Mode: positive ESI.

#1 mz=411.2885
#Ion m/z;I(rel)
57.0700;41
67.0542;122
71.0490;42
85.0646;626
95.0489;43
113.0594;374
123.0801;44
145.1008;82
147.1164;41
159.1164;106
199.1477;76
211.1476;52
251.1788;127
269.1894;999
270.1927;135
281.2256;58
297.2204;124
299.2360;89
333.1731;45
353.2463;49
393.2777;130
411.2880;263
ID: Composition C27H39O3+; not identified further. Estimated probability 1.00. Observed at 6.1 min.
Peak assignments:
- 57.0700 = C4H9+
- 67.0542 = C5H7+
- 71.0490 = C4H7O+
- 85.0646 = C5H9O+
- 95.0489 = C6H7O+
- 113.0594 = C6H9O2+
- 123.0801 = C8H11O+
- 145.1008 = C11H13+
- 147.1164 = C11H15+
- 159.1164 = C12H15+
- 199.1477 = C15H19+
- 211.1476 = C16H19+
- 251.1788 = C19H23+
- 269.1894 = C19H25O+
- 281.2256 = C21H29+
- 297.2204 = C21H29O+
- 299.2360 = C21H31O+
- 353.2463 = C24H33O2+ (loss of C3H6O)
- 393.2777 = C27H37O2+ (loss of H2O)
- 411.2880 = precursor

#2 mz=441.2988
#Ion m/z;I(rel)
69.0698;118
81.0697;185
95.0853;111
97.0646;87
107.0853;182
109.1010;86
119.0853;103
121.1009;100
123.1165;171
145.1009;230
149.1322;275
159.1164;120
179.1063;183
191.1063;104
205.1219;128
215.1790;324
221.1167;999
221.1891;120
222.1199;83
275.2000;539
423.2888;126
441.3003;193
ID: Composition C28H41O4+; not identified further. Estimated probability 0.98. Observed at 5.9 min.
Peak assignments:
- 69.0698 = C5H9+
- 81.0697 = C6H9+
- 95.0853 = C7H11+
- 97.0646 = C6H9O+
- 107.0853 = C8H11+
- 109.1010 = C8H13+
- 119.0853 = C9H11+
- 123.1165 = C9H15+
- 145.1009 = C11H13+
- 149.1322 = C11H17+
- 159.1164 = C12H15+
- 179.1063 = C11H15O2+
- 191.1063 = C12H15O2+
- 205.1219 = C13H17O2+
- 215.1790 = C16H23+
- 221.1167 = C13H17O3+
- 221.1891 = C15H25O+
- 275.2000 = C18H27O2+
- 423.2888 = C28H39O3+ (loss of H2O)
- 441.3003 = precursor

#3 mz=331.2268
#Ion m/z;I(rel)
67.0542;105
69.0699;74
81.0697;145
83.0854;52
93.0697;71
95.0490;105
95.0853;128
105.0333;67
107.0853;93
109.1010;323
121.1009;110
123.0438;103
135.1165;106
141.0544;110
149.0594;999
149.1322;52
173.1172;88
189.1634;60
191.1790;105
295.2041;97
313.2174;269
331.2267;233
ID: Composition C21H31O3+; not identified further. Class: Prenol lipids. Estimated probability 1.00. Observed at 6.0 min.
Peak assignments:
- 67.0542 = C5H7+
- 69.0699 = C5H9+
- 81.0697 = C6H9+
- 83.0854 = C6H11+
- 93.0697 = C7H9+
- 95.0490 = C6H7O+
- 95.0853 = C7H11+
- 105.0333 = C7H5O+
- 107.0853 = C8H11+
- 109.1010 = C8H13+
- 123.0438 = C7H7O2+
- 135.1165 = C10H15+
- 141.0544 = C7H9O3+
- 149.0594 = C9H9O2+
- 149.1322 = C11H17+
- 173.1172 = C9H17O3+
- 189.1634 = C14H21+
- 191.1790 = C14H23+
- 295.2041 = C21H27O+ (loss of 2 H2O)
- 331.2267 = precursor

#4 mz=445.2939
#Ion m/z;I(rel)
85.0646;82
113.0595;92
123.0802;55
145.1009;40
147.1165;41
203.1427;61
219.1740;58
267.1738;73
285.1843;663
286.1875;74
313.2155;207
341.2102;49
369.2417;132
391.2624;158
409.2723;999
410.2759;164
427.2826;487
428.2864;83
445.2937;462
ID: Composition C27H41O5+; not identified further. Estimated probability 1.00. Observed at 5.9 min.
Peak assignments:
- 85.0646 = C5H9O+
- 113.0595 = C6H9O2+
- 123.0802 = C8H11O+
- 145.1009 = C11H13+
- 147.1165 = C11H15+
- 203.1427 = C14H19O+
- 219.1740 = C15H23O+
- 267.1738 = C19H23O+
- 285.1843 = C19H25O2+
- 313.2155 = C21H29O2+
- 341.2102 = C22H29O3+
- 369.2417 = C24H33O3+ (loss of C3H8O2)
- 391.2624 = C27H35O2+ (loss of 3 H2O)
- 409.2723 = C27H37O3+ (loss of 2 H2O)
- 427.2826 = C27H39O4+ (loss of H2O)
- 445.2937 = precursor

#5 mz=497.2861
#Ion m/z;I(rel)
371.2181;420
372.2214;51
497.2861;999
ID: Likely formula C28H42O6 ([M+Na]+, ion C28H42NaO6+). Estimated probability 0.97. Observed at 6.1 min.
Peak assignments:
- 371.2181 = C21H32NaO4+
- 497.2861 = precursor

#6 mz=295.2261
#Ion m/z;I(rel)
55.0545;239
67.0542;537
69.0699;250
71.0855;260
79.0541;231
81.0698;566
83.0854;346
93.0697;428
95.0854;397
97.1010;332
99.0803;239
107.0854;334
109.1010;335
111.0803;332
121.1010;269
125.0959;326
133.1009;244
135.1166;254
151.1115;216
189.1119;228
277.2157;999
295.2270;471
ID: Composition C18H31O3+; not identified further. Estimated probability 1.00. Observed at 5.8 min.
Peak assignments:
- 55.0545 = C4H7+
- 67.0542 = C5H7+
- 69.0699 = C5H9+
- 71.0855 = C5H11+
- 79.0541 = C6H7+
- 81.0698 = C6H9+
- 83.0854 = C6H11+
- 93.0697 = C7H9+
- 95.0854 = C7H11+
- 97.1010 = C7H13+
- 99.0803 = C6H11O+
- 107.0854 = C8H11+
- 109.1010 = C8H13+
- 111.0803 = C7H11O+
- 125.0959 = C8H13O+
- 133.1009 = C10H13+
- 135.1166 = C10H15+
- 151.1115 = C10H15O+
- 277.2157 = C18H29O2+ (loss of H2O)
- 295.2270 = precursor

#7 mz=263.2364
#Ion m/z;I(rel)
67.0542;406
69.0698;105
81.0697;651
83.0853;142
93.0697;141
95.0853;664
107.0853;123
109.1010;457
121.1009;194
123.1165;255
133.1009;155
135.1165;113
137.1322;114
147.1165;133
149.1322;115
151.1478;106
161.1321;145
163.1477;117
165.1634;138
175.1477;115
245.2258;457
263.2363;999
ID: Composition C18H31O+; not identified further. Estimated probability 1.00. Observed at 6.0 min.
Peak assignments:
- 67.0542 = C5H7+
- 69.0698 = C5H9+
- 81.0697 = C6H9+
- 83.0853 = C6H11+
- 93.0697 = C7H9+
- 95.0853 = C7H11+
- 107.0853 = C8H11+
- 109.1010 = C8H13+
- 123.1165 = C9H15+
- 133.1009 = C10H13+
- 135.1165 = C10H15+
- 137.1322 = C10H17+
- 147.1165 = C11H15+
- 149.1322 = C11H17+
- 151.1478 = C11H19+
- 161.1321 = C12H17+
- 163.1477 = C12H19+
- 165.1634 = C12H21+ (loss of C6H10O)
- 175.1477 = C13H19+ (loss of C5H12O)
- 245.2258 = C18H29+ (loss of H2O)
- 263.2363 = precursor

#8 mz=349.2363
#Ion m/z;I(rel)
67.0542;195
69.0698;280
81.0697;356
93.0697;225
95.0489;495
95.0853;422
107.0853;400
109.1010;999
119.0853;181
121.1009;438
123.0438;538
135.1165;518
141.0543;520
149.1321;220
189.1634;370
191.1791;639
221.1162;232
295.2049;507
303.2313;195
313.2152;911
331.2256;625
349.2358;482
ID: Composition C21H33O4+; not identified further. Estimated probability 1.00. Observed at 5.8 min.
Peak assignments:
- 67.0542 = C5H7+
- 69.0698 = C5H9+
- 81.0697 = C6H9+
- 93.0697 = C7H9+
- 95.0489 = C6H7O+
- 95.0853 = C7H11+
- 107.0853 = C8H11+
- 109.1010 = C8H13+
- 119.0853 = C9H11+
- 123.0438 = C7H7O2+
- 135.1165 = C10H15+
- 141.0543 = C7H9O3+
- 149.1321 = C11H17+
- 189.1634 = C14H21+
- 191.1791 = C14H23+
- 221.1162 = C13H17O3+
- 295.2049 = C21H27O+ (loss of 3 H2O)
- 303.2313 = C20H31O2+ (loss of CH2O2)
- 313.2152 = C21H29O2+ (loss of 2 H2O)
- 331.2256 = C21H31O3+ (loss of H2O)
- 349.2358 = precursor

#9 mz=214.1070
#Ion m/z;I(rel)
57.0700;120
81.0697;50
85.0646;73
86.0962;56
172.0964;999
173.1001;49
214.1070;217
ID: Composition C10H16NO4+; not identified further. Estimated probability 1.00. Observed at 5.9 min.
Peak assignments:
- 57.0700 = C4H9+
- 81.0697 = C6H9+
- 85.0646 = C5H9O+
- 86.0962 = C5H12N+
- 172.0964 = C8H14NO3+ (loss of C2H2O)
- 214.1070 = precursor

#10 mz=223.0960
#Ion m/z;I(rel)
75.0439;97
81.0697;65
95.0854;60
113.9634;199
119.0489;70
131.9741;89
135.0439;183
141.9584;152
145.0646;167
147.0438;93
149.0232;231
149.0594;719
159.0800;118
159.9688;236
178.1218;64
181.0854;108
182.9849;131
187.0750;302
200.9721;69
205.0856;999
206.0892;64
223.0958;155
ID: Likely formula C12H14O4 ([M+H]+, ion C12H15O4+). Estimated probability 0.99. Observed at 5.9 min.
Peak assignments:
- 75.0439 = C3H7O2+
- 81.0697 = C6H9+
- 95.0854 = C7H11+
- 119.0489 = C8H7O+
- 135.0439 = C8H7O2+ (loss of C4H8O2)
- 145.0646 = C10H9O+ (loss of C2H6O3)
- 147.0438 = C9H7O2+ (loss of C3H8O2)
- 149.0232 = C8H5O3+ (loss of C4H10O)
- 149.0594 = C9H9O2+ (loss of C3H6O2)
- 159.0800 = C11H11O+ (loss of CH2O2 + H2O)
- 181.0854 = C10H13O3+ (loss of C2H2O)
- 187.0750 = C12H11O2+ (loss of 2 H2O)
- 205.0856 = C12H13O3+ (loss of H2O)
- 223.0958 = precursor

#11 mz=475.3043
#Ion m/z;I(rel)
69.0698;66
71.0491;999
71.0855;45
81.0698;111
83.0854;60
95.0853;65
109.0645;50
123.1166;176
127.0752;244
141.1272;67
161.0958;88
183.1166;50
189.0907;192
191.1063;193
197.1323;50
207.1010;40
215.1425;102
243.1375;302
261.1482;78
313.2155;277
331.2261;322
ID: Composition C28H43O6+; not identified further. Estimated probability 0.96. Observed at 6.1 min.
Peak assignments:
- 69.0698 = C5H9+
- 71.0491 = C4H7O+
- 71.0855 = C5H11+
- 81.0698 = C6H9+
- 83.0854 = C6H11+
- 95.0853 = C7H11+
- 109.0645 = C7H9O+
- 123.1166 = C9H15+
- 127.0752 = C7H11O2+
- 141.1272 = C9H17O+
- 161.0958 = C11H13O+
- 183.1166 = C14H15+
- 189.0907 = C12H13O2+
- 191.1063 = C12H15O2+
- 197.1323 = C15H17+
- 207.1010 = C12H15O3+
- 215.1425 = C15H19O+
- 243.1375 = C16H19O2+
- 261.1482 = C16H21O3+
- 313.2155 = C21H29O2+
- 331.2261 = C21H31O3+

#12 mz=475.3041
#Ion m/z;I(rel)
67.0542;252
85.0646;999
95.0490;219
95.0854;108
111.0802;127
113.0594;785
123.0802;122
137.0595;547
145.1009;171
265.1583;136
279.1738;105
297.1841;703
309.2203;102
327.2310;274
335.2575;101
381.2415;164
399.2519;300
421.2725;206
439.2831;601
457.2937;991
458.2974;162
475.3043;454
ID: Composition C28H43O6+; not identified further. Estimated probability 0.99. Observed at 5.8 min.
Peak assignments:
- 67.0542 = C5H7+
- 85.0646 = C5H9O+
- 95.0490 = C6H7O+
- 95.0854 = C7H11+
- 111.0802 = C7H11O+
- 113.0594 = C6H9O2+
- 123.0802 = C8H11O+
- 137.0595 = C8H9O2+
- 145.1009 = C11H13+
- 297.1841 = C20H25O2+
- 309.2203 = C22H29O+
- 327.2310 = C22H31O2+
- 335.2575 = C21H35O3+
- 381.2415 = C25H33O3+ (loss of C3H10O3)
- 399.2519 = C25H35O4+ (loss of C3H8O2)
- 421.2725 = C28H37O3+ (loss of 3 H2O)
- 439.2831 = C28H39O4+ (loss of 2 H2O)
- 457.2937 = C28H41O5+ (loss of H2O)
- 475.3043 = precursor

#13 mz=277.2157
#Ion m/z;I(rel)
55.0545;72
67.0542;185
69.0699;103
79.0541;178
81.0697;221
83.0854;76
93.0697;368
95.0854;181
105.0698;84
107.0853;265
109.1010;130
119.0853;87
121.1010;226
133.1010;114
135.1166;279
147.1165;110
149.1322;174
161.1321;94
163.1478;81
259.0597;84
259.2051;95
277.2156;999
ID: Composition C18H29O2+; not identified further. Estimated probability 1.00. Observed at 5.9 min.
Peak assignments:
- 55.0545 = C4H7+
- 67.0542 = C5H7+
- 69.0699 = C5H9+
- 79.0541 = C6H7+
- 81.0697 = C6H9+
- 83.0854 = C6H11+
- 93.0697 = C7H9+
- 95.0854 = C7H11+
- 105.0698 = C8H9+
- 107.0853 = C8H11+
- 109.1010 = C8H13+
- 119.0853 = C9H11+
- 133.1010 = C10H13+
- 135.1166 = C10H15+
- 147.1165 = C11H15+
- 149.1322 = C11H17+
- 161.1321 = C12H17+
- 163.1478 = C12H19+
- 259.2051 = C18H27O+ (loss of H2O)
- 277.2156 = precursor

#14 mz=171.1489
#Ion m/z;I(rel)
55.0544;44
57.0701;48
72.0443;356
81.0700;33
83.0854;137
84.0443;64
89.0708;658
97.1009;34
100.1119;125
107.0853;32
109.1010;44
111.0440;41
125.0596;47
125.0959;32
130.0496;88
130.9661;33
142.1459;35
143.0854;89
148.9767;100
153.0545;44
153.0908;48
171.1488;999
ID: Likely formula C9H18N2O ([M+H]+, ion C9H19N2O+). Estimated probability 0.98. Observed at 6.0 min.
Peak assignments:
- 55.0544 = C4H7+
- 57.0701 = C4H9+
- 72.0443 = C3H6NO+ (loss of C6H13N)
- 81.0700 = C6H9+ (loss of C3H10N2O)
- 83.0854 = C6H11+ (loss of C3H8N2O)
- 84.0443 = C4H6NO+ (loss of C5H13N)
- 89.0708 = C3H9N2O+ (loss of C6H10)
- 97.1009 = C7H13+ (loss of C2H6N2O)
- 100.1119 = C6H14N+ (loss of C3H5NO)
- 107.0853 = C8H11+ (loss of CH8N2O)
- 109.1010 = C8H13+ (loss of CH6N2O)
- 125.0959 = C8H13O+ (loss of CH6N2)
- 171.1488 = precursor

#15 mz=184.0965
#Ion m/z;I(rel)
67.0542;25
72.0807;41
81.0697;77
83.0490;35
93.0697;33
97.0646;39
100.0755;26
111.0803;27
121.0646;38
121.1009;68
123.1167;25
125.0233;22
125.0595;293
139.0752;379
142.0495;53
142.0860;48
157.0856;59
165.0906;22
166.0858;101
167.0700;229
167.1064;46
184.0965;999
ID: Likely formula C9H13NO3 ([M+H]+, ion C9H14NO3+). Estimated probability 0.90. Observed at 6.0 min.
Peak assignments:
- 67.0542 = C5H7+
- 72.0807 = C4H10N+
- 81.0697 = C6H9+
- 83.0490 = C5H7O+
- 93.0697 = C7H9+ (loss of C2H5NO3)
- 97.0646 = C6H9O+ (loss of C3H5NO2)
- 100.0755 = C5H10NO+ (loss of C4H4O2)
- 111.0803 = C7H11O+ (loss of C2H3NO2)
- 121.0646 = C8H9O+ (loss of CH5NO2)
- 125.0233 = C6H5O3+ (loss of C3H9N)
- 125.0595 = C7H9O2+ (loss of C2H5NO)
- 139.0752 = C8H11O2+ (loss of CH3NO)
- 142.0495 = C6H8NO3+ (loss of C3H6)
- 142.0860 = C7H12NO2+ (loss of C2H2O)
- 157.0856 = C8H13O3+ (loss of HCN)
- 166.0858 = C9H12NO2+ (loss of H2O)
- 167.0700 = C9H11O3+ (loss of NH3)
- 184.0965 = precursor
Structure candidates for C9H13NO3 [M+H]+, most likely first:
- 15% 3-Aipta, CC(=O)C1=C(O)C(C(C)C)NC1=O
- 85% none of these

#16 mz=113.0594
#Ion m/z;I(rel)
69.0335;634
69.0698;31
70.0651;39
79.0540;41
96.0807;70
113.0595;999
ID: Composition C6H9O2+; not identified further. Estimated probability 1.00. Observed at 5.9 min.
Peak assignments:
- 69.0335 = C4H5O+ (loss of C2H4O)
- 69.0698 = C5H9+ (loss of CO2)
- 113.0595 = precursor
Structure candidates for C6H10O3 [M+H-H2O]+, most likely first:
- 39% (Hydroxyethyl)methacrylate, C=C(C)C(=O)OCCO
- 61% none of these

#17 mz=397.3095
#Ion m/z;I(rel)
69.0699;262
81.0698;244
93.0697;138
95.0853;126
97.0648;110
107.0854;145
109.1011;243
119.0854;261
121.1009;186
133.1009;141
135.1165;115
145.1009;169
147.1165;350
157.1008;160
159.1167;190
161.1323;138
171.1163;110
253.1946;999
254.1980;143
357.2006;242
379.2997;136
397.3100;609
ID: Composition C27H41O2+; not identified further. Estimated probability 1.00. Observed at 6.0 min.
Peak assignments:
- 69.0699 = C5H9+
- 81.0698 = C6H9+
- 93.0697 = C7H9+
- 95.0853 = C7H11+
- 97.0648 = C6H9O+
- 107.0854 = C8H11+
- 109.1011 = C8H13+
- 119.0854 = C9H11+
- 133.1009 = C10H13+
- 135.1165 = C10H15+
- 145.1009 = C11H13+
- 147.1165 = C11H15+
- 157.1008 = C12H13+
- 159.1167 = C12H15+
- 161.1323 = C12H17+
- 171.1163 = C13H15+
- 253.1946 = C19H25+
- 379.2997 = C27H39O+ (loss of H2O)
- 397.3100 = precursor

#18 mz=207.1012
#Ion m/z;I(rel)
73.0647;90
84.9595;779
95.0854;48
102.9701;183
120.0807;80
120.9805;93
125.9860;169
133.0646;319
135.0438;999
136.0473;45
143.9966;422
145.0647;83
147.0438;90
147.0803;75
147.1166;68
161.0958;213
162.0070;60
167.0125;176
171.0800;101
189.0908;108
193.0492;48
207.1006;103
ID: Composition C12H15O3+; not identified further. Estimated probability 0.97. Observed at 6.0 min.
Peak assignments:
- 73.0647 = C4H9O+
- 95.0854 = C7H11+
- 133.0646 = C9H9O+ (loss of C3H6O2)
- 135.0438 = C8H7O2+ (loss of C4H8O)
- 145.0647 = C10H9O+ (loss of C2H6O2)
- 147.0438 = C9H7O2+ (loss of C3H8O)
- 147.0803 = C10H11O+ (loss of C2H4O2)
- 161.0958 = C11H13O+ (loss of CH2O2)
- 171.0800 = C12H11O+ (loss of 2 H2O)
- 189.0908 = C12H13O2+ (loss of H2O)
- 207.1006 = precursor

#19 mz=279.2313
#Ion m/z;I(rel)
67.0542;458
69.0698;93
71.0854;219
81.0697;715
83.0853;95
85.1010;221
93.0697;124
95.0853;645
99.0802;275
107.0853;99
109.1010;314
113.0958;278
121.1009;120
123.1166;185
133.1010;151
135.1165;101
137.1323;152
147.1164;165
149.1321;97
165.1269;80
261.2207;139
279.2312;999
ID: Composition C18H31O2+; not identified further. Estimated probability 1.00. Observed at 5.8 min.
Peak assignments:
- 67.0542 = C5H7+
- 69.0698 = C5H9+
- 71.0854 = C5H11+
- 81.0697 = C6H9+
- 83.0853 = C6H11+
- 85.1010 = C6H13+
- 93.0697 = C7H9+
- 95.0853 = C7H11+
- 99.0802 = C6H11O+
- 107.0853 = C8H11+
- 109.1010 = C8H13+
- 113.0958 = C7H13O+
- 123.1166 = C9H15+
- 133.1010 = C10H13+
- 135.1165 = C10H15+
- 137.1323 = C10H17+
- 147.1164 = C11H15+
- 149.1321 = C11H17+
- 165.1269 = C11H17O+
- 261.2207 = C18H29O+ (loss of H2O)
- 279.2312 = precursor

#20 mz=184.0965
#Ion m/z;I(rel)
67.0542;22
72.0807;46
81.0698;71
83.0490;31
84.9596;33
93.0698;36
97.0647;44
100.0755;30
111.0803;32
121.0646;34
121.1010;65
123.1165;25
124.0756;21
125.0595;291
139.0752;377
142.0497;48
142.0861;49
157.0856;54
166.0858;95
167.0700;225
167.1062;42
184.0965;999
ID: Composition C9H14NO3+; not identified further. Estimated probability 1.00. Observed at 5.9 min.
Peak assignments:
- 67.0542 = C5H7+
- 72.0807 = C4H10N+
- 81.0698 = C6H9+
- 83.0490 = C5H7O+
- 93.0698 = C7H9+ (loss of C2H5NO3)
- 97.0647 = C6H9O+ (loss of C3H5NO2)
- 100.0755 = C5H10NO+ (loss of C4H4O2)
- 111.0803 = C7H11O+ (loss of C2H3NO2)
- 121.0646 = C8H9O+ (loss of CH5NO2)
- 124.0756 = C7H10NO+ (loss of C2H4O2)
- 125.0595 = C7H9O2+ (loss of C2H5NO)
- 139.0752 = C8H11O2+ (loss of CH3NO)
- 142.0497 = C6H8NO3+ (loss of C3H6)
- 142.0861 = C7H12NO2+ (loss of C2H2O)
- 157.0856 = C8H13O3+ (loss of HCN)
- 166.0858 = C9H12NO2+ (loss of H2O)
- 167.0700 = C9H11O3+ (loss of NH3)
- 184.0965 = precursor

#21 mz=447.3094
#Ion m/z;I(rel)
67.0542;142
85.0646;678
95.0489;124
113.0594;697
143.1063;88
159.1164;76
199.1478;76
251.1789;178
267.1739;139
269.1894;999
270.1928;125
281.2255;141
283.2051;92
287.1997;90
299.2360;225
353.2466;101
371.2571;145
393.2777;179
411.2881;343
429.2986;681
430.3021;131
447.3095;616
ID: Composition C27H43O5+; not identified further. Estimated probability 1.00. Observed at 6.1 min.
Peak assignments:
- 67.0542 = C5H7+
- 85.0646 = C5H9O+
- 95.0489 = C6H7O+
- 113.0594 = C6H9O2+
- 143.1063 = C8H15O2+
- 159.1164 = C12H15+
- 199.1478 = C15H19+
- 269.1894 = C19H25O+
- 281.2255 = C21H29+
- 283.2051 = C20H27O+
- 287.1997 = C19H27O2+
- 299.2360 = C21H31O+
- 353.2466 = C24H33O2+ (loss of C3H10O3)
- 371.2571 = C24H35O3+ (loss of C3H8O2)
- 393.2777 = C27H37O2+ (loss of 3 H2O)
- 411.2881 = C27H39O3+ (loss of 2 H2O)
- 429.2986 = C27H41O4+ (loss of H2O)
- 447.3095 = precursor

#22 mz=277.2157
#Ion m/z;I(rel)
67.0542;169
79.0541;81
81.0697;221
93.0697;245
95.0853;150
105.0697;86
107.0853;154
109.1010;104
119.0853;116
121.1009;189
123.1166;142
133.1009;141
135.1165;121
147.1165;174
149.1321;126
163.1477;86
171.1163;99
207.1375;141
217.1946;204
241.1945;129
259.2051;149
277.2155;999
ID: Composition C18H29O2+; not identified further. Class: Fatty Acyls. Estimated probability 1.00. Observed at 6.1 min.
Peak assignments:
- 67.0542 = C5H7+
- 79.0541 = C6H7+
- 81.0697 = C6H9+
- 93.0697 = C7H9+
- 95.0853 = C7H11+
- 105.0697 = C8H9+
- 107.0853 = C8H11+
- 109.1010 = C8H13+
- 119.0853 = C9H11+
- 123.1166 = C9H15+
- 133.1009 = C10H13+
- 135.1165 = C10H15+
- 147.1165 = C11H15+
- 149.1321 = C11H17+
- 163.1477 = C12H19+
- 207.1375 = C13H19O2+ (loss of C5H10)
- 217.1946 = C16H25+ (loss of C2H4O2)
- 241.1945 = C18H25+ (loss of 2 H2O)
- 259.2051 = C18H27O+ (loss of H2O)
- 277.2155 = precursor

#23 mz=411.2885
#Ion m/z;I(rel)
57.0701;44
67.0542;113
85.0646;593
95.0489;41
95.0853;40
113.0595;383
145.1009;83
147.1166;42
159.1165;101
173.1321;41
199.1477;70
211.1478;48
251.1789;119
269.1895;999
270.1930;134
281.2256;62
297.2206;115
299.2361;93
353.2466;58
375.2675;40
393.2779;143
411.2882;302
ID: Composition C27H39O3+; not identified further. Estimated probability 1.00. Observed at 5.7 min.
Peak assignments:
- 57.0701 = C4H9+
- 67.0542 = C5H7+
- 85.0646 = C5H9O+
- 95.0489 = C6H7O+
- 95.0853 = C7H11+
- 113.0595 = C6H9O2+
- 145.1009 = C11H13+
- 147.1166 = C11H15+
- 159.1165 = C12H15+
- 173.1321 = C13H17+
- 199.1477 = C15H19+
- 211.1478 = C16H19+
- 251.1789 = C19H23+
- 269.1895 = C19H25O+
- 281.2256 = C21H29+
- 297.2206 = C21H29O+
- 299.2361 = C21H31O+
- 353.2466 = C24H33O2+ (loss of C3H6O)
- 375.2675 = C27H35O+ (loss of 2 H2O)
- 393.2779 = C27H37O2+ (loss of H2O)
- 411.2882 = precursor

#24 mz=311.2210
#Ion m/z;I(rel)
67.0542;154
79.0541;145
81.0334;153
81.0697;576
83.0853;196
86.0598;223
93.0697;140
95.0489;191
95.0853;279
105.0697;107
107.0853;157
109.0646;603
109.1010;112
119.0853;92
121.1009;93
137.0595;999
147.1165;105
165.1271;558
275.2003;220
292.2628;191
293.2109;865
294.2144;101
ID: Composition C18H31O4+; not identified further. Estimated probability 1.00. Observed at 5.9 min.
Peak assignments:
- 67.0542 = C5H7+
- 79.0541 = C6H7+
- 81.0334 = C5H5O+
- 81.0697 = C6H9+
- 83.0853 = C6H11+
- 93.0697 = C7H9+
- 95.0489 = C6H7O+
- 95.0853 = C7H11+
- 105.0697 = C8H9+
- 107.0853 = C8H11+
- 109.0646 = C7H9O+
- 109.1010 = C8H13+
- 119.0853 = C9H11+
- 137.0595 = C8H9O2+
- 147.1165 = C11H15+
- 165.1271 = C11H17O+
- 275.2003 = C18H27O2+ (loss of 2 H2O)
- 293.2109 = C18H29O3+ (loss of H2O)

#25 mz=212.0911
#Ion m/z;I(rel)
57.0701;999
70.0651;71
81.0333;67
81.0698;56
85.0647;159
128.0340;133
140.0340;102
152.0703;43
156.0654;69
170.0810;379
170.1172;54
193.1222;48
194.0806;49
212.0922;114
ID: Composition C10H14NO4+; not identified further. Estimated probability 0.99. Observed at 6.0 min.
Peak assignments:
- 57.0701 = C4H9+
- 70.0651 = C4H8N+
- 81.0333 = C5H5O+
- 81.0698 = C6H9+
- 85.0647 = C5H9O+
- 128.0340 = C5H6NO3+ (loss of C5H8O)
- 140.0340 = C6H6NO3+ (loss of C4H8O)
- 152.0703 = C8H10NO2+ (loss of C2H4O2)
- 156.0654 = C7H10NO3+ (loss of C3H4O)
- 170.0810 = C8H12NO3+ (loss of C2H2O)
- 194.0806 = C10H12NO3+ (loss of H2O)
- 212.0922 = precursor

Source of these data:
Organism or sample type: Alternaria
Instrument: Q Exactive
Run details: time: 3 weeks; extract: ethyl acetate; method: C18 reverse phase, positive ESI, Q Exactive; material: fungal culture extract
Project: Chemical and Genetic Fungal Diversity
